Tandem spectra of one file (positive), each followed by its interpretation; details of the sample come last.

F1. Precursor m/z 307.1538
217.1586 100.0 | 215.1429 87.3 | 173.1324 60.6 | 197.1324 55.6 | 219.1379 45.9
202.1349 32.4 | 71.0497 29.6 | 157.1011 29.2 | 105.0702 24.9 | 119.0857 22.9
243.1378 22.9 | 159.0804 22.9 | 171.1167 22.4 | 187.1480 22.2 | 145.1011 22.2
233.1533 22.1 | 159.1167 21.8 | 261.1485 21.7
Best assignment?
Likely formula C17H22O5 ([M+H]+, ion C17H23O5+). Confidence 0.93. Retention 279 s.
Chance of each structure for C17H22O5 [M+H]+: 0.24 Tenulin, CC1CC2OC(=O)C3(C)C2C(OC3(C)O)C2(C)C(=O)C=CC12; 0.08 CC1CCC23C4C(=O)OC2(C1)OC1OC(=O)C4C1(C)C3(C)C; 0.05 CC12C(=O)OC3CC4C(=O)CCCC4C4(CCC1(O)OC4)C32; 0.63 not listed
Peaks: 261.1485 = C16H21O3+ (loss of CH2O2); 243.1378 = C16H19O2+ (loss of CH2O2 + H2O); 233.1533 = C15H21O2+ (loss of C2H2O3); 219.1379 = C14H19O2+ (loss of C3H4O3); 217.1586 = C15H21O+ (loss of C2H2O4); 215.1429 = C15H19O+ (loss of C2H4O4); 202.1349 = C14H18O+•; 197.1324 = C15H17+; 187.1480 = C14H19+; 173.1324 = C13H17+; 171.1167 = C13H15+; 159.0804 = C11H11O+; 157.1011 = C12H13+; 119.0857 = C9H11+; 105.0702 = C8H9+; 71.0497 = C4H7O+

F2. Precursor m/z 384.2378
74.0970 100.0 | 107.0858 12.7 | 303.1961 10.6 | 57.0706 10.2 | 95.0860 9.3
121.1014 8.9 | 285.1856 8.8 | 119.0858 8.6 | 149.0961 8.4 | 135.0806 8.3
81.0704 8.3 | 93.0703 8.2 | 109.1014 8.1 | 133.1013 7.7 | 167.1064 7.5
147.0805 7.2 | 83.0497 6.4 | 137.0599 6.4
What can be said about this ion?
Ion formula C20H34NO6+; adduct and structure open. Confidence 0.98. Retention 285 s.
Peaks: 303.1961 = C19H27O3+ (loss of CH7NO3); 285.1856 = C19H25O2+ (loss of CH9NO4); 167.1064 = C10H15O2+; 137.0599 = C8H9O2+; 119.0858 = C9H11+; 109.1014 = C8H13+; 107.0858 = C8H11+; 95.0860 = C7H11+; 93.0703 = C7H9+; 83.0497 = C5H7O+; 81.0704 = C6H9+; 57.0706 = C4H9+

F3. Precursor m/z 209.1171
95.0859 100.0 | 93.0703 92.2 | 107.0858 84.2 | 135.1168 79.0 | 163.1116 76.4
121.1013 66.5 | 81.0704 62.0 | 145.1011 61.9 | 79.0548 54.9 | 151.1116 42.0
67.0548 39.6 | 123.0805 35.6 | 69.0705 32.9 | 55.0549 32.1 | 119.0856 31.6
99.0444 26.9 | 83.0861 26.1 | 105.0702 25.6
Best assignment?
Ion formula C12H17O3+; adduct and structure open. Confidence 1.00. Retention 279 s.
Peaks: 163.1116 = C11H15O+ (loss of CH2O2); 151.1116 = C10H15O+ (loss of C2H2O2); 135.1168 = C10H15+ (loss of C2H2O3); 119.0856 = C9H11+ (loss of C3H6O3); 107.0858 = C8H11+; 105.0702 = C8H9+; 99.0444 = C5H7O2+; 95.0859 = C7H11+; 93.0703 = C7H9+; 83.0861 = C6H11+; 81.0704 = C6H9+; 79.0548 = C6H7+; 69.0705 = C5H9+; 67.0548 = C5H7+; 55.0549 = C4H7+

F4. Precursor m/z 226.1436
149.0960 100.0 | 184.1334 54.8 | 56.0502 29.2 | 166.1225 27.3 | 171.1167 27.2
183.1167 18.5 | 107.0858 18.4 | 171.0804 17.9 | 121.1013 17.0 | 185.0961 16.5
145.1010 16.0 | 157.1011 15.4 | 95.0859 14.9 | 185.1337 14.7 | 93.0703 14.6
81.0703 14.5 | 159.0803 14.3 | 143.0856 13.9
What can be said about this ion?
Ion formula C12H20NO3+; adduct and structure open. Confidence 0.99. Retention 286 s.
Peaks: 184.1334 = C10H18NO2+ (loss of C2H2O); 166.1225 = C10H16NO+ (loss of C2H4O2); 159.0803 = C11H11O+ (loss of CH9NO2); 143.0856 = C11H11+ (loss of CH9NO3); 107.0858 = C8H11+; 95.0859 = C7H11+; 93.0703 = C7H9+; 81.0703 = C6H9+; 56.0502 = C3H6N+

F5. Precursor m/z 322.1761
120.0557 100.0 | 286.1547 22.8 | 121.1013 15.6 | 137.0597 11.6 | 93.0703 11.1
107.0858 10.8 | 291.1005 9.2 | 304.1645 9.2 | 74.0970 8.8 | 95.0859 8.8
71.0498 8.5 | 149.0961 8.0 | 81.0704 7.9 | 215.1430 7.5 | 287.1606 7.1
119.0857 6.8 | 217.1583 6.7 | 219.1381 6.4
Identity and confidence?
Best ion formula, uncertain: C16H24N3O4+. Confidence 0.75. Retention 280 s.
Peaks: 286.1547 = C16H20N3O2+ (loss of 2 H2O); 219.1381 = C14H19O2+; 217.1583 = C15H21O+; 215.1430 = C15H19O+; 137.0597 = C8H9O2+; 120.0557 = C6H6N3+; 119.0857 = C9H11+; 107.0858 = C8H11+; 95.0859 = C7H11+; 93.0703 = C7H9+; 81.0704 = C6H9+; 74.0970 = C4H12N+; 71.0498 = C4H7O+

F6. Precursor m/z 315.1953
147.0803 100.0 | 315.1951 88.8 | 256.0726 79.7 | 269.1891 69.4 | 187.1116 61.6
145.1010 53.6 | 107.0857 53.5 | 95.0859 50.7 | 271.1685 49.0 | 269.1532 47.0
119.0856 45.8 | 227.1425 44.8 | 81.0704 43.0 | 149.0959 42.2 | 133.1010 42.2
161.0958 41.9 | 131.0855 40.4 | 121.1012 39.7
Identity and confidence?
Ion formula C20H27O3+; adduct and structure open. Confidence 0.98. Retention 284 s.
Peaks: 315.1951 = C20H27O3+ (precursor); 187.1116 = C13H15O+; 161.0958 = C11H13O+; 119.0856 = C9H11+; 107.0857 = C8H11+; 95.0859 = C7H11+; 81.0704 = C6H9+

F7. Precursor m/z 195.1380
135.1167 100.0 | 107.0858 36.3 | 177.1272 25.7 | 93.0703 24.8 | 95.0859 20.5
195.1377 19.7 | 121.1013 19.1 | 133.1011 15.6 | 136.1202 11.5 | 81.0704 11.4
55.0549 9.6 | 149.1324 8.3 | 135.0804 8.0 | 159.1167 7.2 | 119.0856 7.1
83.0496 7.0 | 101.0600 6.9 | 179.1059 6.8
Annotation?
Ion formula C12H19O2+; adduct and structure open. Confidence 1.00. Retention 283 s.
Peaks: 195.1377 = C12H19O2+ (precursor); 177.1272 = C12H17O+ (loss of H2O); 149.1324 = C11H17+ (loss of CH2O2); 135.1167 = C10H15+ (loss of C2H4O2); 119.0856 = C9H11+ (loss of C3H8O2); 107.0858 = C8H11+ (loss of C4H8O2); 101.0600 = C5H9O2+ (loss of C7H10); 95.0859 = C7H11+; 93.0703 = C7H9+; 83.0496 = C5H7O+; 81.0704 = C6H9+; 55.0549 = C4H7+

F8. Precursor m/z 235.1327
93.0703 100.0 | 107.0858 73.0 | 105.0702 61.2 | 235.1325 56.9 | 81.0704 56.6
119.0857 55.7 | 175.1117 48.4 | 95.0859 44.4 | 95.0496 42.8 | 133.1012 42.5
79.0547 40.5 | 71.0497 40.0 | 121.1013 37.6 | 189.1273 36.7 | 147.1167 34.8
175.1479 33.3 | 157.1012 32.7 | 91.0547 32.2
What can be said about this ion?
Ion formula C14H19O3+; adduct and structure open. Confidence 1.00. Retention 278 s.
Peaks: 235.1325 = C14H19O3+ (precursor); 189.1273 = C13H17O+ (loss of CH2O2); 175.1117 = C12H15O+ (loss of C2H4O2); 157.1012 = C12H13+ (loss of C2H6O3); 147.1167 = C11H15+ (loss of C3H4O3); 119.0857 = C9H11+; 107.0858 = C8H11+; 105.0702 = C8H9+; 95.0859 = C7H11+; 95.0496 = C6H7O+; 93.0703 = C7H9+; 91.0547 = C7H7+; 81.0704 = C6H9+; 79.0547 = C6H7+; 71.0497 = C4H7O+

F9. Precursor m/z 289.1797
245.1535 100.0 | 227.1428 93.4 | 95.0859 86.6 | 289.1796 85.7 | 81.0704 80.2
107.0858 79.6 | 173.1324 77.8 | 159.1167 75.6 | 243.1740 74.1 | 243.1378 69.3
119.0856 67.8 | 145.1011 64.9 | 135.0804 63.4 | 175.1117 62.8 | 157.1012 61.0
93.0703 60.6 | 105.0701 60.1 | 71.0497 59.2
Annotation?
Ion formula C18H25O3+; adduct and structure open. Confidence 1.00. Retention 282 s.
Peaks: 289.1796 = C18H25O3+ (precursor); 245.1535 = C16H21O2+ (loss of C2H4O); 243.1740 = C17H23O+ (loss of CH2O2); 243.1378 = C16H19O2+ (loss of C2H6O); 227.1428 = C16H19O+ (loss of C2H6O2); 175.1117 = C12H15O+; 173.1324 = C13H17+; 157.1012 = C12H13+; 119.0856 = C9H11+; 107.0858 = C8H11+; 105.0701 = C8H9+; 95.0859 = C7H11+; 93.0703 = C7H9+; 81.0704 = C6H9+; 71.0497 = C4H7O+

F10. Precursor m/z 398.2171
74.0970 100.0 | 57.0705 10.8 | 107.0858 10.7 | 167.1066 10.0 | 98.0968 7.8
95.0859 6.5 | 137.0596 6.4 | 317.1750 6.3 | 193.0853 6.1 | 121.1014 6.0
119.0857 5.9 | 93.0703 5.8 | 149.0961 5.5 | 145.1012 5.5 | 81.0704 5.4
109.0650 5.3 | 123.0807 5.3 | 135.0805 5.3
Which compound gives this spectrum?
Ion formula C20H32NO7+; adduct and structure open. Confidence 0.91. Retention 285 s.
Peaks: 317.1750 = C19H25O4+ (loss of CH7NO3); 167.1066 = C10H15O2+; 137.0596 = C8H9O2+; 119.0857 = C9H11+; 109.0650 = C7H9O+; 107.0858 = C8H11+; 95.0859 = C7H11+; 93.0703 = C7H9+; 81.0704 = C6H9+; 57.0705 = C4H9+

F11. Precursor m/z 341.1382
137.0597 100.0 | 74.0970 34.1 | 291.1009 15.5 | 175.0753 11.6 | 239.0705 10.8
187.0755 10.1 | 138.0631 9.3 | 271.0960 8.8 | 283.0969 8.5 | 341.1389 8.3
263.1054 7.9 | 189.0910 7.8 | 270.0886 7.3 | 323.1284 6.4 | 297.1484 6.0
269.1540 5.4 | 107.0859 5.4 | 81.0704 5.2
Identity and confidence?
Ion formula C20H21O5+; adduct and structure open. Confidence 1.00. Retention 280 s.
Chance of each structure: 0.23 pinoresinol, COc1cc(C2OCC3C(c4ccc(O)c(OC)c4)OCC23)ccc1O as [M+H-H2O]+; 0.03 COc1cc(C2OCC3C(c4ccc5c(c4)CO5)OCC23)ccc1O as [M+H]+; 0.74 not listed
Peaks: 341.1389 = C20H21O5+ (precursor); 323.1284 = C20H19O4+ (loss of H2O); 297.1484 = C19H21O3+ (loss of CO2); 283.0969 = C17H15O4+ (loss of C3H6O); 269.1540 = C18H21O2+ (loss of C2O3); 239.0705 = C15H11O3+; 189.0910 = C12H13O2+; 187.0755 = C12H11O2+; 175.0753 = C11H11O2+; 137.0597 = C8H9O2+; 107.0859 = C8H11+; 81.0704 = C6H9+

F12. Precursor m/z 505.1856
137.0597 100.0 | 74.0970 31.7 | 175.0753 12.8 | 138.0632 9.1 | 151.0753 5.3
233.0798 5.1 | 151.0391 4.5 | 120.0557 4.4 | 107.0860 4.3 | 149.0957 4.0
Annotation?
No confident match or formula. Retention 283 s.

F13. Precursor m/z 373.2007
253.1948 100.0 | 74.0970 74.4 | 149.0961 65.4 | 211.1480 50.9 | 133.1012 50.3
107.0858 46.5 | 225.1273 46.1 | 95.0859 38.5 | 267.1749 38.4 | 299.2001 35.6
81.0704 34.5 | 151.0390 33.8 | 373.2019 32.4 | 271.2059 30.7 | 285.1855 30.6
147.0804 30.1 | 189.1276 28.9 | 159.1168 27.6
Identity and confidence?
Ion formula C22H29O5+; adduct and structure open. Confidence 1.00. Retention 282 s.
Peaks: 373.2019 = C22H29O5+ (precursor); 285.1855 = C19H25O2+ (loss of C3H4O3); 271.2059 = C19H27O+; 267.1749 = C19H23O+; 253.1948 = C19H25+; 225.1273 = C16H17O+; 211.1480 = C16H19+; 189.1276 = C13H17O+; 151.0390 = C8H7O3+; 107.0858 = C8H11+; 95.0859 = C7H11+; 81.0704 = C6H9+

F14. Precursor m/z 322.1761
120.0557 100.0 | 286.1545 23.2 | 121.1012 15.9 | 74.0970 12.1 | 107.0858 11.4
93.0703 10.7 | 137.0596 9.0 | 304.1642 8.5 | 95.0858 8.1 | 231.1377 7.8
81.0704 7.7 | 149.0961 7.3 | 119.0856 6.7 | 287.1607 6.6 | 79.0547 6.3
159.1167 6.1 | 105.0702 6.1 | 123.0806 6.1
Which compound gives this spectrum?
Best ion formula, uncertain: C16H24N3O4+. Confidence 0.75. Retention 285 s.
Peaks: 231.1377 = C15H19O2+ (loss of CH5N3O2); 137.0596 = C8H9O2+; 120.0557 = C6H6N3+; 119.0856 = C9H11+; 107.0858 = C8H11+; 105.0702 = C8H9+; 95.0858 = C7H11+; 93.0703 = C7H9+; 81.0704 = C6H9+; 79.0547 = C6H7+; 74.0970 = C4H12N+

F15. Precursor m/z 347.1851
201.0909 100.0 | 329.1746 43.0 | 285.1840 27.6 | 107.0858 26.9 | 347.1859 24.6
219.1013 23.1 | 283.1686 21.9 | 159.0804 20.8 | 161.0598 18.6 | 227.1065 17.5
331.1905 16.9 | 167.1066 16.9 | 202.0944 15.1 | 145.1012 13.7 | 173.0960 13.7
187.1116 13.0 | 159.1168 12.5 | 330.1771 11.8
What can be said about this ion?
Ion formula C20H27O5+; adduct and structure open. Confidence 1.00. Retention 283 s.
Peaks: 347.1859 = C20H27O5+ (precursor); 329.1746 = C20H25O4+ (loss of H2O); 227.1065 = C15H15O2+; 219.1013 = C13H15O3+; 201.0909 = C13H13O2+; 187.1116 = C13H15O+; 173.0960 = C12H13O+; 167.1066 = C10H15O2+; 161.0598 = C10H9O2+; 159.0804 = C11H11O+; 107.0858 = C8H11+

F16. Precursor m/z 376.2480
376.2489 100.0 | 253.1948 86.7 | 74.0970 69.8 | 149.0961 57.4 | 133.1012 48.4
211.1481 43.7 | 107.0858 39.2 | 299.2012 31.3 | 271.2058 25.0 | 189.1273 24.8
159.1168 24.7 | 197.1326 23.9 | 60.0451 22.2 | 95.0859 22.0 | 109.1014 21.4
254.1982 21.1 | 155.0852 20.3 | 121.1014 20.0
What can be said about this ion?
Ion formula C22H34NO4+; adduct and structure open. Class: Prenol lipids. Confidence 1.00. Retention 282 s.
Peaks: 376.2489 = C22H34NO4+ (precursor); 299.2012 = C20H27O2+ (loss of C2H7NO2); 271.2058 = C19H27O+; 253.1948 = C19H25+; 211.1481 = C16H19+; 197.1326 = C15H17+; 189.1273 = C13H17O+; 155.0852 = C12H11+; 109.1014 = C8H13+; 107.0858 = C8H11+; 95.0859 = C7H11+

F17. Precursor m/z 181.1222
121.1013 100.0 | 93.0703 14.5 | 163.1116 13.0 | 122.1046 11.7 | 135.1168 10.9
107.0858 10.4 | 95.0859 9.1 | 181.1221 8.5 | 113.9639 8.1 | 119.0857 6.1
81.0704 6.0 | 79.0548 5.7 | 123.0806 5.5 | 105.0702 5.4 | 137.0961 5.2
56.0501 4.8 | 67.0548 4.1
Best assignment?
Ion formula C11H17O2+; adduct and structure open. Confidence 1.00. Retention 279 s.
Peaks: 181.1221 = C11H17O2+ (precursor); 163.1116 = C11H15O+ (loss of H2O); 137.0961 = C9H13O+ (loss of C2H4O); 135.1168 = C10H15+ (loss of CH2O2); 119.0857 = C9H11+ (loss of C2H6O2); 107.0858 = C8H11+ (loss of C3H6O2); 105.0702 = C8H9+ (loss of C3H8O2); 95.0859 = C7H11+ (loss of C4H6O2); 93.0703 = C7H9+ (loss of C4H8O2); 81.0704 = C6H9+; 79.0548 = C6H7+; 67.0548 = C5H7+

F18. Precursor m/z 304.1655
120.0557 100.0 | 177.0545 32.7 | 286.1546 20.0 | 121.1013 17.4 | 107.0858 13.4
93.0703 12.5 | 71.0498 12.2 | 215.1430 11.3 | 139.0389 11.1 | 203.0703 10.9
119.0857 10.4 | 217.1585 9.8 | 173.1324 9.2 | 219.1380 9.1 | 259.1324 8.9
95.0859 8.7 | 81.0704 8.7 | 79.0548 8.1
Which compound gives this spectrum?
Best ion formula, uncertain: C16H22N3O3+. Confidence 0.74. Retention 282 s.
Peaks: 219.1380 = C14H19O2+ (loss of C2H3N3O); 217.1585 = C15H21O+ (loss of CHN3O2); 215.1430 = C15H19O+ (loss of CH3N3O2); 203.0703 = C12H11O3+; 177.0545 = C10H9O3+; 173.1324 = C13H17+; 139.0389 = C7H7O3+; 120.0557 = C6H6N3+; 119.0857 = C9H11+; 107.0858 = C8H11+; 95.0859 = C7H11+; 93.0703 = C7H9+; 81.0704 = C6H9+; 79.0548 = C6H7+; 71.0498 = C4H7O+

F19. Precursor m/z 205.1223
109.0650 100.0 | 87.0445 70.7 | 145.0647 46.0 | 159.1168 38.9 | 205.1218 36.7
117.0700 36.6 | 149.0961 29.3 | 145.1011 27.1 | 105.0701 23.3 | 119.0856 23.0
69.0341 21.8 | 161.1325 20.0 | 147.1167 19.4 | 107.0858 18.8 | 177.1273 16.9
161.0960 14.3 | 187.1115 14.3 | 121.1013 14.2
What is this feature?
Ion formula C13H17O2+; adduct and structure open. Confidence 1.00. Retention 283 s.
Peaks: 205.1218 = C13H17O2+ (precursor); 187.1115 = C13H15O+ (loss of H2O); 177.1273 = C12H17O+ (loss of CO); 161.1325 = C12H17+ (loss of CO2); 161.0960 = C11H13O+ (loss of C2H4O); 147.1167 = C11H15+ (loss of C2H2O2); 145.0647 = C10H9O+ (loss of C3H8O); 119.0856 = C9H11+ (loss of C4H6O2); 117.0700 = C9H9+ (loss of C4H8O2); 109.0650 = C7H9O+ (loss of C6H8O); 107.0858 = C8H11+ (loss of C5H6O2); 105.0701 = C8H9+; 87.0445 = C4H7O2+; 69.0341 = C4H5O+

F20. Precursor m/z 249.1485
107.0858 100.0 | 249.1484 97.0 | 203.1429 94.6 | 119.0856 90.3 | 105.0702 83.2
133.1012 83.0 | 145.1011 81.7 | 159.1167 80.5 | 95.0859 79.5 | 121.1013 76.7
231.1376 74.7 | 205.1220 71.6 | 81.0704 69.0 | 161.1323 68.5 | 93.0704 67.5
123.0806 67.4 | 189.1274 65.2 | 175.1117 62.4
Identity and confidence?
Likely formula C15H20O3 ([M+H]+, ion C15H21O3+). Confidence 0.83. Retention 281 s.
Peaks: 249.1484 = C15H21O3+ (precursor); 231.1376 = C15H19O2+ (loss of H2O); 205.1220 = C13H17O2+ (loss of C2H4O); 203.1429 = C14H19O+ (loss of CH2O2); 189.1274 = C13H17O+ (loss of C2H4O2); 175.1117 = C12H15O+ (loss of C3H6O2); 161.1323 = C12H17+ (loss of C3H4O3); 119.0856 = C9H11+; 107.0858 = C8H11+; 105.0702 = C8H9+; 95.0859 = C7H11+; 93.0704 = C7H9+; 81.0704 = C6H9+

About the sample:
Source given for the study: environmental samples
MS platform: Q Exactive HF
Preparation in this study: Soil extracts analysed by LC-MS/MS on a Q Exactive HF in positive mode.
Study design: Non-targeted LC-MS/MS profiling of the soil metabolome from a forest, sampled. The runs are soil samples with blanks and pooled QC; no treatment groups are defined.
Method: positive mode LC-MS/MS, Q Exactive HF
Material: forest soil
Setting: forest
Project: Tuebingen Forest Soil Meta-Metabolome
Keywords: Soil, Meta-Metabolome
